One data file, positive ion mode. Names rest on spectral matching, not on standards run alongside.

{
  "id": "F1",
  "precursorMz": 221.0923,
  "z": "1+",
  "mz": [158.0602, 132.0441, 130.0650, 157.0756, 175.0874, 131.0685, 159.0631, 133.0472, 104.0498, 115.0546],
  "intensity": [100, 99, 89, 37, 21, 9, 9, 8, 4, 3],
  "annotation": ["C10H8NO+ (CH5NO2 lost)", "C8H6NO+ (C3H7NO2 lost)", "C9H8N+ (C2H5NO3 lost)", "C10H9N2+ (CH2O2 + H2O lost)", "C10H11N2O+ (CH2O2 lost)", "", "", "", "", ""]
}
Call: Likely formula C11H12N2O3 ([M+H]+, ion C11H13N2O3+). Retention time: 1.0 min.
Structure candidates for C11H12N2O3 [M+H]+, most likely first: Oxindolylalanine, NC(CC1C(=O)Nc2ccccc21)C(=O)O, p=0.39; 2-amino-3-(3-hydroxyindol-3-yl)propanoic acid, NC(CC1(O)C=Nc2ccccc21)C(=O)O, p=0.05; 2-(3-amino-2-oxo-3,4-dihydro-1H-quinolin-4-yl)acetic acid, NC1C(=O)Nc2ccccc2C1CC(=O)O, p=0.04; NC1CC2(O)C(O)c3ccccc3N2C1=O (in silico), p=0.03; something else, p=0.49

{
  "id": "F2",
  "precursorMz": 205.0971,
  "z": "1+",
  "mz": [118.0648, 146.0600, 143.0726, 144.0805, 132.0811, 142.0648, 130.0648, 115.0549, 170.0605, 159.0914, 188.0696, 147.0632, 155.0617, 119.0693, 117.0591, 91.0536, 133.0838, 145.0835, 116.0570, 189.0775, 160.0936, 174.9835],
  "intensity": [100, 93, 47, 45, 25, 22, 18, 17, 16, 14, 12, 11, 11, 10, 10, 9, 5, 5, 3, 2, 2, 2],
  "annotation": ["C8H8N+ (piece *c1c[nH]c2ccccc12)", "C9H8NO+ (C2H5NO lost)", "C10H9N+•", "C10H10N+ (CH3NO2 lost)", "C9H10N+ (piece *Cc1c[nH]c2ccccc12)", "C10H8N+ (CH5NO2 lost)", "C9H8N+ indolylmethyl (quinolinium)", "C9H7+ (C2H6N2O2 lost)", "C11H8NO+ (H2O + NH3 lost)", "C10H11N2+ tryptophan immonium", "C11H10NO2+ (NH3 lost)", "", "", "", "", "C7H7+", "", "", "", "", "", ""]
}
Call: [M+H]+, C11H12N2O2, NC(Cc1c[nH]c2ccccc12)C(=O)O, Tryptophan [level 2]. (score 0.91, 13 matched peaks). Retention time: 1.7 min.

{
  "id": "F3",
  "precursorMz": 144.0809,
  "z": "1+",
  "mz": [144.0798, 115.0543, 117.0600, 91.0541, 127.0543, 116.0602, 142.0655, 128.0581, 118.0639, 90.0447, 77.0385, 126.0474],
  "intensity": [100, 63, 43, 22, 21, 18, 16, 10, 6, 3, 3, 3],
  "annotation": ["C10H10N+ precursor", "C9H7+ (CH3N lost)", "", "C7H7+ (C3H3N lost)", "C10H7+ (NH3 lost)", "", "", "", "", "", "C6H5+ (C4H5N lost)", ""]
}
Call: Ion formula C10H10N+; adduct and structure open. Retention time: 2.2 min.

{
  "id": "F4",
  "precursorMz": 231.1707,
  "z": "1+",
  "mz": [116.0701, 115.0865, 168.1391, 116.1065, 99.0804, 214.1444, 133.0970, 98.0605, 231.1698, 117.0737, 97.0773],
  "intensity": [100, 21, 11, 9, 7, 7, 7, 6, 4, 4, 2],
  "annotation": ["C5H10NO2+", "C5H11N2O+", "C10H18NO+ (CH5NO2 lost)", "C6H14NO+", "C6H11O+", "C11H20NO3+ (NH3 lost)", "C5H13N2O2+ (C6H10O lost)", "C5H8NO+", "C11H23N2O3+ precursor", "", ""]
}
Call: Ion formula C11H23N2O3+; adduct and structure open. Retention time: 2.7 min.

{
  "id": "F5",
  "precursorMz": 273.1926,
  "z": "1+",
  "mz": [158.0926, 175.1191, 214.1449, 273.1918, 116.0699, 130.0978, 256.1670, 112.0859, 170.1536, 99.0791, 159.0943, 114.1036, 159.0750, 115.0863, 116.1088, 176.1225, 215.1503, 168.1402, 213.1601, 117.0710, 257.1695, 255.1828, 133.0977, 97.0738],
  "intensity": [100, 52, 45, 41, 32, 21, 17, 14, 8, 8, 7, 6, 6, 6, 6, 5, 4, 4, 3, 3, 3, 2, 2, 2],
  "annotation": ["C6H12N3O2+ (piece *C(CCCNC(=N)N)C(=O)O)", "C6H15N4O2+ (piece *NC(CCCNC(=N)N)C(=O)O)", "", "C12H25N4O3+ precursor", "C5H10NO2+", "C5H12N3O+", "", "C5H10N3+", "C10H20NO+", "", "", "", "", "C5H11N2O+", "", "", "", "", "C11H21N2O2+ (CH4N2O lost)", "", "", "", "C5H13N2O2+", ""]
}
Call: Neutral formula C12H24N4O3 ([M+H]+); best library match Arg-C6:0, SMILES CCCCCC(=O)NC(CCCNC(=N)N)C(=O)O. Retention time: 3.0 min.

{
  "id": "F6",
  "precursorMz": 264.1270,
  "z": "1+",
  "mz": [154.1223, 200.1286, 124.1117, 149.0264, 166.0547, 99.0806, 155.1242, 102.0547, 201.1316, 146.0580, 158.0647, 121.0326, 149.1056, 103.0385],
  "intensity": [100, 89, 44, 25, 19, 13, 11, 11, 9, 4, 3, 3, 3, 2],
  "annotation": ["C9H16NO+", "C10H18NO3+ (CH4OS lost)", "C8H14N+", "C5H9O3S+", "", "C6H11O+", "", "C4H8NO2+", "", "", "", "", "", ""]
}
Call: Likely formula C11H21NO4S ([M+H]+, ion C11H22NO4S+). Retention time: 3.5 min.

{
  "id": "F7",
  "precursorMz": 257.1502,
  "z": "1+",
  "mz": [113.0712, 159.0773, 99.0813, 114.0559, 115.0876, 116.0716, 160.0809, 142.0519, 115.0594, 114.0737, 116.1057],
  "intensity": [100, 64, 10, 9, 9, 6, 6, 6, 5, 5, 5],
  "annotation": ["C5H9N2O+", "C6H11N2O3+ (C6H10O lost)", "C6H11O+", "C5H8NO2+", "", "", "", "", "", "", ""]
}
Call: Ion formula C12H21N2O4+; adduct and structure open. Another ion of the same compound would help confirm this. Retention time: 3.5 min.

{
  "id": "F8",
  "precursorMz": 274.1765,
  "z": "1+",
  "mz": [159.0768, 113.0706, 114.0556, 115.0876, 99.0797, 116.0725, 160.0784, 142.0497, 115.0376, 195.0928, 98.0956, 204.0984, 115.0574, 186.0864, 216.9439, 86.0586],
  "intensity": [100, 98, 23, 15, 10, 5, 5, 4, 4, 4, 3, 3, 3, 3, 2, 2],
  "annotation": ["C6H11N2O3+", "C5H9N2O+", "C5H8NO2+", "", "C6H11O+", "", "", "C6H8NO3+", "", "", "", "", "", "", "", ""]
}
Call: Likely formula C12H23N3O4 ([M+H]+, ion C12H24N3O4+). Retention time: 3.5 min.
Structure candidates for C12H23N3O4 [M+H]+, most likely first: CC(C)CCC(=O)NC(CCCNC(N)=O)C(=O)O (in silico), p=0.08; Citrulline-C6:0, CCCCCC(=O)NC(CCCNC(N)=O)C(=O)O (in silico), p=0.05; something else, p=0.87

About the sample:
Instrument: maXis
Preparation in this study: Fatty acids chemically coupled to amines; crude mixtures analysed by LC-MS/MS on a Bruker maXis Q-ToF in positive mode, Kinetex polar C18 column, water/acetonitrile with 0.1% formic acid gradient.
Study design: Crude synthetic mixtures of N-acyl amides, made with fatty acids of different chain lengths and unsaturation, were analysed by LC-MS/MS. The spectra serve as reference standards for reverse metabolomics searches of public datasets. There is no biological comparison.
This injection: run type: standard; material: synthetic N-acyl amide mixture from C6:0 fatty acid; method: LC-MS/MS positive mode, maXis Q-ToF
Title: Synthetic mixtures of acyl amides
